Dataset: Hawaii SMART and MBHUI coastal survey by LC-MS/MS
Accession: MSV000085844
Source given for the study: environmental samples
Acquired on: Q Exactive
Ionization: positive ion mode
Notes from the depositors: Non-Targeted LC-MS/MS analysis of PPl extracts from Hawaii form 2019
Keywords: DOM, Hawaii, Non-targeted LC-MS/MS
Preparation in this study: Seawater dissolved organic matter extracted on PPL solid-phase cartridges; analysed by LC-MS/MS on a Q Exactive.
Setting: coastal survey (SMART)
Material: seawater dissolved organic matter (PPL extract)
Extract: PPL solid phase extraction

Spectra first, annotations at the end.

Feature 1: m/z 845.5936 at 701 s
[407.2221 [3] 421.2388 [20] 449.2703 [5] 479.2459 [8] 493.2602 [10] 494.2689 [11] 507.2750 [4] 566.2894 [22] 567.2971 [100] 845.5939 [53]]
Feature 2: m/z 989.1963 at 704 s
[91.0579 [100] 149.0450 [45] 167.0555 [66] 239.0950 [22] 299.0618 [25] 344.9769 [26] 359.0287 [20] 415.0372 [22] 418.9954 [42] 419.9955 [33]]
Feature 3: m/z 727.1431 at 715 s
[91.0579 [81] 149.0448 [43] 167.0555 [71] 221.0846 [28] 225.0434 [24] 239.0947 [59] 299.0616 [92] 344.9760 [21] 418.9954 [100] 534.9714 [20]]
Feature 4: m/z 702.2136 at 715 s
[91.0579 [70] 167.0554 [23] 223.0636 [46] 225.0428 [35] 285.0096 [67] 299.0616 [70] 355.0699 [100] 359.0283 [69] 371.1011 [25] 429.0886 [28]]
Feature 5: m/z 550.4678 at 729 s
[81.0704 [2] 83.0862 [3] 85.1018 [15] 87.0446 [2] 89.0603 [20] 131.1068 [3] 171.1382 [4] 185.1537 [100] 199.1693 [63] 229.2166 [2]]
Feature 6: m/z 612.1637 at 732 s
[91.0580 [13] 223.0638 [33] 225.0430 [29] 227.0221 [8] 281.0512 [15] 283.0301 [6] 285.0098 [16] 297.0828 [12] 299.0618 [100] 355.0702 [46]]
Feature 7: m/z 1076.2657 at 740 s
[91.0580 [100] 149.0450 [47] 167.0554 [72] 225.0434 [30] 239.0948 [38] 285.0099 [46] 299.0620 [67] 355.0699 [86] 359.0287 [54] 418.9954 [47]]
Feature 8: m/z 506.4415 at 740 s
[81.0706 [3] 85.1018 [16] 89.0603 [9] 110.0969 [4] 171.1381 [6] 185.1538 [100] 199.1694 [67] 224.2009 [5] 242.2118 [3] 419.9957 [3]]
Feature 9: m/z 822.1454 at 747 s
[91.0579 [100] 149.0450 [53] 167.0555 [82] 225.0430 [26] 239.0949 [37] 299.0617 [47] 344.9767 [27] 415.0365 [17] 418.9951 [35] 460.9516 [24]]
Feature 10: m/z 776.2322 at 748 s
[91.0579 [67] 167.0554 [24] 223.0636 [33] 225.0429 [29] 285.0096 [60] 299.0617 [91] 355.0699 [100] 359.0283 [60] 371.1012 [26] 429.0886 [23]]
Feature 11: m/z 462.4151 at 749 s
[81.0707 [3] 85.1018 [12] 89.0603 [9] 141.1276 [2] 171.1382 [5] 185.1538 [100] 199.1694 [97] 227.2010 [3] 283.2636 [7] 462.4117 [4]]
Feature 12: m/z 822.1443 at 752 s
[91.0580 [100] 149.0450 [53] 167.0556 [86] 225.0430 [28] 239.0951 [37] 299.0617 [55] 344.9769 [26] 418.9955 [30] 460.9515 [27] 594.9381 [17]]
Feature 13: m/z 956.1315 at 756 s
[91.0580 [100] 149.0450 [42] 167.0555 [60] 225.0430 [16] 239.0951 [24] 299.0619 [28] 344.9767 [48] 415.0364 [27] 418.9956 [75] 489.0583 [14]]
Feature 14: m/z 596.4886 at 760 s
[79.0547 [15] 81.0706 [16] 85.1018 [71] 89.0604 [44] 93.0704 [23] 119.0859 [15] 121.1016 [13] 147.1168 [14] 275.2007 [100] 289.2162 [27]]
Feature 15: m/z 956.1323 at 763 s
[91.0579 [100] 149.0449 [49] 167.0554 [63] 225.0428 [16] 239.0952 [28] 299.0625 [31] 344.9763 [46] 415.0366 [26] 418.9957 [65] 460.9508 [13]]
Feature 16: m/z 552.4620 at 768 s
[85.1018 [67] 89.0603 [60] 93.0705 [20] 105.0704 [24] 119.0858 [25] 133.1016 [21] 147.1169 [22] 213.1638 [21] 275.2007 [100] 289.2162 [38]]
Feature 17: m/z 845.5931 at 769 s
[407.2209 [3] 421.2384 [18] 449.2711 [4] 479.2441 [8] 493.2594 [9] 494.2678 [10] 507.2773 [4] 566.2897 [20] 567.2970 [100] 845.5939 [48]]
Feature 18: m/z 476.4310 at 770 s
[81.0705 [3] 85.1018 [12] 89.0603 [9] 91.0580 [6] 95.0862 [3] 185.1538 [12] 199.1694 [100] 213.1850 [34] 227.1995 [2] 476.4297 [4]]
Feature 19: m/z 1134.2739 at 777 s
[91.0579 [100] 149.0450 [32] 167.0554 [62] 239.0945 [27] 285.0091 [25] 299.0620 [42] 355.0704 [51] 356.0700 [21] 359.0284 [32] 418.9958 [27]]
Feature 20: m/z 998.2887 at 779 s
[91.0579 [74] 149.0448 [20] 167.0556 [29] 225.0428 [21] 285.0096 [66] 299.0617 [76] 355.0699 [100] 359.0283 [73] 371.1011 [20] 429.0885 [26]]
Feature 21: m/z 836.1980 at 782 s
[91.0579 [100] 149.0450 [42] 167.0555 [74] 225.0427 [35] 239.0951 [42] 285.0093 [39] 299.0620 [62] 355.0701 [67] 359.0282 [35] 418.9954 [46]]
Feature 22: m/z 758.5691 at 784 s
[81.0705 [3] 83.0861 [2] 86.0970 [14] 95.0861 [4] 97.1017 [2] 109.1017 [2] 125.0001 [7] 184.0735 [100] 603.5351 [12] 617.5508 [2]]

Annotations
1 (845.5936): Unknown.
2 (989.1963): Not annotated.
3 (727.1431): No annotation.
4 (702.2136): Not annotated.
5 (550.4678): Likely formula C30H60O7 ([M+NH4]+, ion C30H64NO7+). Likely class: Fatty Acyls.
Assigned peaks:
  199.1693 = C12H23O2+
  185.1537 = C11H21O2+
  171.1382 = C10H19O2+
  85.1018 = C6H13+
Ranked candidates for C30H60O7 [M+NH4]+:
  CCCCCCCCCCOCCOCCOCCOCCOCCOC(=O)CCCCCCCCC, p=0.13
  CCCCCCCCCCCOCCOCCOCCOCCOCCOC(=O)CCCCCCCC (in silico), p=0.09
  not listed, p=0.78
6 (612.1637): No confident match or formula.
7 (1076.2657): No annotation.
8 (506.4415): Likely formula C28H56O6 ([M+NH4]+, ion C28H60NO6+).
Assigned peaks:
  224.2009 = C14H26NO+
  199.1694 = C12H23O2+
  185.1538 = C11H21O2+
  171.1381 = C10H19O2+
  85.1018 = C6H13+
Ranked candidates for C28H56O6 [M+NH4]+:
  CCCCCCCCCCCOCCOCCOCCOCCOC(=O)CCCCCCCC (in silico), p=0.19
  not listed, p=0.81
9 (822.1454): No confident match or formula.
10 (776.2322): Not annotated.
11 (462.4151): Likely formula C26H52O5 ([M+NH4]+, ion C26H56NO5+). Likely class: Fatty Acyls.
Assigned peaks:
  462.4117 = precursor
  199.1694 = C12H23O2+
  185.1538 = C11H21O2+
  171.1382 = C10H19O2+
  85.1018 = C6H13+
Ranked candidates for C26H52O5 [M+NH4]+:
  CCCCCCCCCCCOCCOCCOCCOC(=O)CCCCCCCC (in silico), p=0.20
  not listed, p=0.80
12 (822.1443): Not annotated.
13 (956.1315): Not annotated.
14 (596.4886): Likely formula C35H62O6 ([M+NH4]+, ion C35H66NO6+).
Assigned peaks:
  289.2162 = C19H29O2+
  275.2007 = C18H27O2+
  147.1168 = C11H15+
  121.1016 = C9H13+
  119.0859 = C9H11+
  93.0704 = C7H9+
  85.1018 = C6H13+
  81.0706 = C6H9+
  79.0547 = C6H7+
15 (956.1323): Not annotated.
16 (552.4620): Likely formula C33H58O5 ([M+NH4]+, ion C33H62NO5+).
Assigned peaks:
  289.2162 = C19H29O2+
  275.2007 = C18H27O2+
  213.1638 = C16H21+
  147.1169 = C11H15+
  133.1016 = C10H13+
  119.0858 = C9H11+
  105.0704 = C8H9+
  93.0705 = C7H9+
  85.1018 = C6H13+
17 (845.5931): No confident match or formula.
18 (476.4310): Level 4: C27H54O5 | [M+NH4]+.
Assigned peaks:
  476.4297 = precursor
  213.1850 = C13H25O2+
  199.1694 = C12H23O2+
  185.1538 = C11H21O2+
  85.1018 = C6H13+
19 (1134.2739): Unknown.
20 (998.2887): No annotation.
21 (836.1980): Not annotated.
22 (758.5691): PC 34:2, C42H80NO8P, [M+H]+; phosphatidylcholine by its class-specific fragments.
Assigned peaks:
  603.5351 = C39H71O4+
  184.0735 = C5H15NO4P+
  125.0001 = C2H6O4P+
  95.0861 = C7H11+
  86.0970 = C5H12N+
